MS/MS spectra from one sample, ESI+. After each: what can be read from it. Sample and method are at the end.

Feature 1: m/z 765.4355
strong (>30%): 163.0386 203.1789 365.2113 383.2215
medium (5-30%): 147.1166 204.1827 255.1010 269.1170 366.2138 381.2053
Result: Assigned ions: 383.2215 C24H31O4+, 381.2053 C24H29O4+, 365.2113 C24H29O3+, 269.1170 C17H17O3+, 255.1010 C16H15O3+, 203.1789 C15H23+. Ion formula C48H61O8+; adduct and structure open. Likely class: Coumarins and derivatives. Confidence 1.00. Observed at 436 s.

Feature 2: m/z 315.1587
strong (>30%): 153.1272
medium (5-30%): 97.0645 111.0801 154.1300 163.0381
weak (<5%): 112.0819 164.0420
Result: Fragments: 153.1272 C10H17O+, 111.0801 C7H11O+. Ion formula C19H23O4+; adduct and structure open. Likely class: Coumarins and derivatives. Confidence 1.00. Observed at 417 s.

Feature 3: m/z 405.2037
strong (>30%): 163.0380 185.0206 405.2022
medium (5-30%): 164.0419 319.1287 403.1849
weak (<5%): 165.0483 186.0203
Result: Fragment formulas: 319.1287 C19H20NaO3+, 185.0206 C9H6NaO3+. Likely formula C24H30O4 ([M+Na]+, ion C24H30NaO4+). Confidence 0.93. Observed at 464 s.
Possible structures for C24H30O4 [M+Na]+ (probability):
- Farnesiferol B, C=C1CCC(O)C(C)(C)C1CCC(C)=CCOc1ccc2ccc(=O)oc2c1 5%
- CC1=CCC2C(C)(C)C(O)CCC2(C)C1COc1ccc2ccc(=O)oc2c1 5%
- not listed 90%

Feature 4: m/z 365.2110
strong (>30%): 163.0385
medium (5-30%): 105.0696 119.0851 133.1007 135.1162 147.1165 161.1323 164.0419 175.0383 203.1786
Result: Fragment formulas: 203.1786 C15H23+, 147.1165 C11H15+, 135.1162 C10H15+. Ion formula C24H29O3+; adduct and structure open. Confidence 1.00. Observed at 431 s.

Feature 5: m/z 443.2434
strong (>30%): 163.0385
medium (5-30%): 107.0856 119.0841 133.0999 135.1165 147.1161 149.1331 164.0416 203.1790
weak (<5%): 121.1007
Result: Assigned ions: 203.1790 C15H23+, 147.1161 C11H15+, 135.1165 C10H15+, 121.1007 C9H13+, 107.0856 C8H11+. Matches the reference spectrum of 3-O-Acetylepisamarcandin. Formula C26H34O6, ion [M+H]+, structure CC(=O)OC1CCC2(C)C(COc3ccc4ccc(=O)oc4c3)C(C)(O)CCC2C1(C)C. Belongs to Coumarins and derivatives. Observed at 427 s.

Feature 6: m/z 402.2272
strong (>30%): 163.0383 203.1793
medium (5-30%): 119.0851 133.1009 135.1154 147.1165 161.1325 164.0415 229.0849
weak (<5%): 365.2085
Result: Assigned ions: 203.1793 C15H23+, 161.1325 C12H17+, 147.1165 C11H15+. Likely formula C23H28O5 ([M+NH4]+, ion C23H32NO5+). Confidence 0.97. Observed at 427 s.

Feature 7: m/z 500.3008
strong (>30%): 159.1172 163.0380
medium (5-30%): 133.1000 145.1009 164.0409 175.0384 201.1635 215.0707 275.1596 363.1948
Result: Fragments: 215.0707 C13H11O3+, 201.1635 C15H21+, 159.1172 C12H15+, 145.1009 C11H13+. Likely formula C29H38O6 ([M+NH4]+, ion C29H42NO6+). Confidence 0.96. Observed at 458 s.

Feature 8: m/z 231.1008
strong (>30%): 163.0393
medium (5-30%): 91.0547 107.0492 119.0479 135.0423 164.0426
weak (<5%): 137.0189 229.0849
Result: Fragments: 119.0479 C8H7O+, 107.0492 C7H7O+, 91.0547 C7H7+. Likely formula C14H14O3 ([M+H]+, ion C14H15O3+). Likely class: Coumarins and derivatives. Confidence 0.98. Observed at 450 s.
Possible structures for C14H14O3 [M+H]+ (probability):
- 7-Prenyloxycoumarin, CC(C)=CCOc1ccc2ccc(=O)oc2c1 11%
- not listed 89%

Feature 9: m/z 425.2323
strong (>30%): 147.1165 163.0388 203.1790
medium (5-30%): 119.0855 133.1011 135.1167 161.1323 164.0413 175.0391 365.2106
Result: Fragments: 203.1790 C15H23+, 161.1323 C12H17+, 147.1165 C11H15+, 135.1167 C10H15+. Likely formula C26H32O5 ([M+H]+, ion C26H33O5+). Likely class: Prenol lipids. Confidence 0.82. Observed at 495 s.
Possible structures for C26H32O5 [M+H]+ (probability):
- CC(=O)OC1CCC(C)=C(CCC(C)=CCOc2ccc3ccc(=O)oc3c2)C1(C)C 19%
- C=C1CCC2C(C)(C)C(OC(C)=O)CCC2(C)C1COc1ccc2ccc(=O)oc2c1 16%
- C=C1CCC2C(C)(C)C(OC(C)=O)CCC2(C)C1COc1ccc2oc(=O)ccc2c1 3%
- not listed 62%

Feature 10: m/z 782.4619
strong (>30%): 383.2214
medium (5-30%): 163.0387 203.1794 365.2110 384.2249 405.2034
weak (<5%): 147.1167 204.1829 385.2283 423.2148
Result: Main product ions: 383.2214 C24H31O4+, 365.2110 C24H29O3+, 203.1794 C15H23+. Ion formula probably C48H64NO8+. Confidence 0.74. Observed at 419 s.

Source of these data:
Source given for the study: food metagenome
MS platform: maXis
Study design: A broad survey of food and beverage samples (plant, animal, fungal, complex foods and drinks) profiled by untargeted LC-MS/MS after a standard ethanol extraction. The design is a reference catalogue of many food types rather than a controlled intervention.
Run details: material: Asafoetida_powder; method: C18 reverse phase UHPLC, ESI positive, Bruker maXis impact HD; extract: ethanol-water (19:1); food category: food_source_plant; setting: solid material, frozen
Project: GFOP - Food - Beverage - Data set 1
MassIVE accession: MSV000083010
